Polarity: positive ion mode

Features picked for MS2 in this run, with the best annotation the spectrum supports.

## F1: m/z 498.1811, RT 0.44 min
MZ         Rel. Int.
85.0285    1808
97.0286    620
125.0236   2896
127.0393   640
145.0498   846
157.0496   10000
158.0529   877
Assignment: Likely formula C19H28O14 ([M+NH4]+, ion C19H32NO14+).
Fragment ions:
  85.0285 C4H5O2+
  97.0286 C5H5O2+
  125.0236 C6H5O3+
  127.0393 C6H7O3+
  145.0498 C6H9O4+
  157.0496 C7H9O4+
Ranked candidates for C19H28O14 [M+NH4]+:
  COc1cc(OC2OC(COC3OC(CO)C(O)C(O)C3O)C(O)C(O)C2O)cc(O)c1O (in silico): 0.09
  COc1c(O)cc(OC2OC(COC3OC(CO)C(O)C(O)C3O)C(O)C(O)C2O)cc1O (in silico): 0.04
  other: 0.87

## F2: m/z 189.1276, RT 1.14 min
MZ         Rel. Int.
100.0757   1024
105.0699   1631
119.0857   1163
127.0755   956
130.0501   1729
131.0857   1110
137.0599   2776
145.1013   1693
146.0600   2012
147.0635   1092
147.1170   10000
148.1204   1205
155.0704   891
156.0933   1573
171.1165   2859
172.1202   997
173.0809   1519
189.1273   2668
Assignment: The ion is C13H17O+.
Fragment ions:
  105.0699 C8H9+ (loss of C5H8O)
  119.0857 C9H11+ (loss of C4H6O)
  131.0857 C10H11+ (loss of C3H6O)
  145.1013 C11H13+ (loss of C2H4O)
  147.1170 C11H15+ (loss of C2H2O)
  156.0933 C12H12+•
  171.1165 C13H15+ (loss of H2O)
  189.1273 C13H17O+ precursor

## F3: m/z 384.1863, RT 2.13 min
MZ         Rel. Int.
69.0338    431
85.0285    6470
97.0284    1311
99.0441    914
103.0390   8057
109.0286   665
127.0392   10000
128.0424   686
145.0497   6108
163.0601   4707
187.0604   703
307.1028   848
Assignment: Likely formula C15H26O10 ([M+NH4]+, ion C15H30NO10+). Likely class: Saccharolipids.
Fragment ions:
  69.0338 C4H5O+
  85.0285 C4H5O2+
  97.0284 C5H5O2+
  99.0441 C5H7O2+
  103.0390 C4H7O3+
  109.0286 C6H5O2+
  127.0392 C6H7O3+
  145.0497 C6H9O4+
  163.0601 C6H11O5+
  187.0604 C8H11O5+
  307.1028 C12H19O9+ (loss of C3H11NO)
Ranked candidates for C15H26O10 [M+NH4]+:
  CC(C)OC1OC(COC(=O)CC(C)(O)CC(=O)O)C(O)C(O)C1O: 0.22
  CC(C)OC1OC(CO)C(OC(=O)CC(C)(O)CC(=O)O)C(O)C1O: 0.13
  other: 0.65

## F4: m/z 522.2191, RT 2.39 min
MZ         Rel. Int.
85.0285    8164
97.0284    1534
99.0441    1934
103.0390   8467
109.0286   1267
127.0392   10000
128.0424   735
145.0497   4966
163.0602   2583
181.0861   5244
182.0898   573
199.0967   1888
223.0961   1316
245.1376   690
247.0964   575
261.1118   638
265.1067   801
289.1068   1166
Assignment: Likely formula C22H32O13 ([M+NH4]+, ion C22H36NO13+).
Fragment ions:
  85.0285 C4H5O2+
  97.0284 C5H5O2+
  99.0441 C5H7O2+
  103.0390 C4H7O3+
  109.0286 C6H5O2+
  127.0392 C6H7O3+
  145.0497 C6H9O4+
  163.0602 C6H11O5+
  181.0861 C10H13O3+
  199.0967 C10H15O4+
  223.0961 C12H15O4+
  245.1376 C12H21O5+
  247.0964 C14H15O4+
  261.1118 C15H17O4+
  265.1067 C14H17O5+

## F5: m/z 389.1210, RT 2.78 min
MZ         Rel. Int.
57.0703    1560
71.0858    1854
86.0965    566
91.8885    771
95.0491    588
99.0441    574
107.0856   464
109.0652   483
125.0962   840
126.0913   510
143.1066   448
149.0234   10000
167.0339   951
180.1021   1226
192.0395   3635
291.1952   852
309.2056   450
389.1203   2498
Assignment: Likely formula C18H22O8 ([M+Na]+, ion C18H22NaO8+).
Fragment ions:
  57.0703 C4H9+
  71.0858 C5H11+
  95.0491 C6H7O+
  99.0441 C5H7O2+
  107.0856 C8H11+
  109.0652 C7H9O+
  125.0962 C8H13O+
  143.1066 C8H15O2+
  149.0234 C8H5O3+
  167.0339 C8H7O4+
  192.0395 C8H9NaO4+•
  389.1203 C18H22NaO8+ precursor

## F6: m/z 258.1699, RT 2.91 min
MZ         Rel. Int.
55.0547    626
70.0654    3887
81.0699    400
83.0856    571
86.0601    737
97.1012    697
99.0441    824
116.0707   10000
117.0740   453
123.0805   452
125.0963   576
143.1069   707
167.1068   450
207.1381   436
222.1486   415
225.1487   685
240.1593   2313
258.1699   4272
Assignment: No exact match. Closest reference: 3-hydroxylauroyl proline, CCCCCCCCCC(O)CC(=O)N1CCCC1C(=O)O ([M+H]+ 314.2326), shifted by -56.0626 (-C4H8). Likely C13H23NO4, observed as [M+H]+. Treat the relationship as a lead only.
Fragment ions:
  55.0547 C4H7+
  70.0654 C4H8N+
  81.0699 C6H9+
  83.0856 C6H11+
  97.1012 C7H13+
  116.0707 C5H10NO2+
  125.0963 C8H13O+
  240.1593 C13H22NO3+ (loss of H2O)
  258.1699 C13H24NO4+ precursor

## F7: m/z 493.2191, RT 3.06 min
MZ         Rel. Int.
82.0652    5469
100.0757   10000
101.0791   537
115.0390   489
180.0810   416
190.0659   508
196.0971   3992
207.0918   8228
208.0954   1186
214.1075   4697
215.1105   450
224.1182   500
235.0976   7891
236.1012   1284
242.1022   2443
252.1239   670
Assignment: The ion is C25H29N6O5+.
Fragment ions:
  82.0652 C5H8N+
  100.0757 C5H10NO+
  115.0390 C5H7O3+
  180.0810 C13H10N+
  190.0659 C14H8N+
  196.0971 C10H14NO3+
  207.0918 C14H11N2+
  214.1075 C10H16NO4+
  224.1182 C14H14N3+
  242.1022 C11H16NO5+

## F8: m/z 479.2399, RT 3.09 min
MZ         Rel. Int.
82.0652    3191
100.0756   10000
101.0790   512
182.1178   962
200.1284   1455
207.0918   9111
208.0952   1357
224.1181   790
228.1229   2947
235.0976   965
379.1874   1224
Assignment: Likely formula C25H30N6O4 ([M+H]+, ion C25H31N6O4+).
Fragment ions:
  82.0652 C5H8N+
  100.0756 C5H10NO+
  182.1178 C10H16NO2+
  200.1284 C10H18NO3+
  207.0918 C14H11N2+
  224.1181 C14H14N3+
  228.1229 C11H18NO4+
  379.1874 C20H23N6O2+

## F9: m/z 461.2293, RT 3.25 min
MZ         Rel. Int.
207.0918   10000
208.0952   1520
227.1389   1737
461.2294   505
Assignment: The ion is C25H29N6O3+. Likely class: Benzene and substituted derivatives.
Fragment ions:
  207.0918 C14H11N2+
  227.1389 C11H19N2O3+
  461.2294 C25H29N6O3+ precursor

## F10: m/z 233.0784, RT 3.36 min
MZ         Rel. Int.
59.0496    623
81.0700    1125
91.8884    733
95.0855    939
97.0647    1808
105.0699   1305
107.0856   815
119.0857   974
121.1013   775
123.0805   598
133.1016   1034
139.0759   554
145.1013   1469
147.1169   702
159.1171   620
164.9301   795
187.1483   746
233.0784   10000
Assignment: Likely formula C11H14O4 ([M+Na]+, ion C11H14NaO4+).
Fragment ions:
  59.0496 C3H7O+
  81.0700 C6H9+
  95.0855 C7H11+
  97.0647 C6H9O+
  105.0699 C8H9+
  107.0856 C8H11+
  119.0857 C9H11+
  121.1013 C9H13+
  123.0805 C8H11O+
  139.0759 C8H11O2+ (loss of C3H3NaO2)
  233.0784 C11H14NaO4+ precursor

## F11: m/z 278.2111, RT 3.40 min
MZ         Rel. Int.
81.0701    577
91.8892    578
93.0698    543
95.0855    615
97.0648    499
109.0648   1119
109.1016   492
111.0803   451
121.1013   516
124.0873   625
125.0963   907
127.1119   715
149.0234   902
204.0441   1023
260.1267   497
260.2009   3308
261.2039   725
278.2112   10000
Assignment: The ion is C17H28NO2+.
Fragment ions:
  81.0701 C6H9+
  93.0698 C7H9+
  95.0855 C7H11+
  97.0648 C6H9O+
  109.0648 C7H9O+
  109.1016 C8H13+
  111.0803 C7H11O+
  121.1013 C9H13+
  125.0963 C8H13O+
  127.1119 C8H15O+
  260.2009 C17H26NO+ (loss of H2O)
  278.2112 C17H28NO2+ precursor

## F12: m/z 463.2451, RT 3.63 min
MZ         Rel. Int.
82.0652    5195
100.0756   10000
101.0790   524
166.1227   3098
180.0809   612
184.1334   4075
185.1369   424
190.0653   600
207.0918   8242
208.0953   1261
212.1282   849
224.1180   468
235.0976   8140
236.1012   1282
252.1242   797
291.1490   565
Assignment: Likely formula C25H30N6O3 ([M+H]+, ion C25H31N6O3+).
Fragment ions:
  82.0652 C5H8N+
  100.0756 C5H10NO+
  166.1227 C10H16NO+
  180.0809 C13H10N+
  184.1334 C10H18NO2+
  190.0653 C14H8N+
  207.0918 C14H11N2+
  212.1282 C11H18NO3+
  224.1180 C14H14N3+
  235.0976 C14H11N4+
  252.1242 C14H14N5+
  291.1490 C19H19N2O+

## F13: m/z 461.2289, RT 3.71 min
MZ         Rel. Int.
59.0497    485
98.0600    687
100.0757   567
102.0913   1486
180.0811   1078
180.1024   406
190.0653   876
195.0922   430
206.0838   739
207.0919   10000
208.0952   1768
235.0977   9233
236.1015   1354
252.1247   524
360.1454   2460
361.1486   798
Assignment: Likely formula C25H28N6O3 ([M+H]+, ion C25H29N6O3+). Likely class: Benzene and substituted derivatives.
Fragment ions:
  59.0497 C3H7O+
  98.0600 C5H8NO+
  100.0757 C5H10NO+
  102.0913 C5H12NO+
  180.0811 C13H10N+
  180.1024 C10H14NO2+
  190.0653 C14H8N+
  195.0922 C13H11N2+
  207.0919 C14H11N2+
  235.0977 C14H11N4+
  252.1247 C14H14N5+
  360.1454 C20H18N5O2+

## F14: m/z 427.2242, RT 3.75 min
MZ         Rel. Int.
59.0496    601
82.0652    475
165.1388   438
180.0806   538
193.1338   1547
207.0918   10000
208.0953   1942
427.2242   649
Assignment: Level 3: C25H26N6O | [M+H]+ | Pratosartan or isomer | CCCc1nc2c(n1Cc1ccc(-c3ccccc3-c3nn[nH]n3)cc1)C(=O)CCCC2.
Fragment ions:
  180.0806 C13H10N+
  193.1338 C11H17N2O+
  207.0918 C14H11N2+
  427.2242 C25H27N6O+ precursor

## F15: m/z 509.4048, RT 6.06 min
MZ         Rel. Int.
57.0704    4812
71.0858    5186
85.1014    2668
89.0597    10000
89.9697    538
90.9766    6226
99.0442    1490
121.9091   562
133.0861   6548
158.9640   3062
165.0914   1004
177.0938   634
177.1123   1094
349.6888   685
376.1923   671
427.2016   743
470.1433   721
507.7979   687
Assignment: Likely formula C27H56O8 ([M+H]+, ion C27H57O8+). Likely class: Organooxygen compounds.
Fragment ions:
  57.0704 C4H9+
  71.0858 C5H11+
  85.1014 C6H13+
  99.0442 C5H7O2+
  165.0914 C10H13O2+
Ranked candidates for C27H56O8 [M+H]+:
  CCCCCCCCCCCCCOCCOCCOCCOCCOCCOCCOCCO: 0.28
  CCCCCCCCCCCCOCC(C)OCCOCCOCCOCCOCCOCCO: 0.16
  other: 0.56
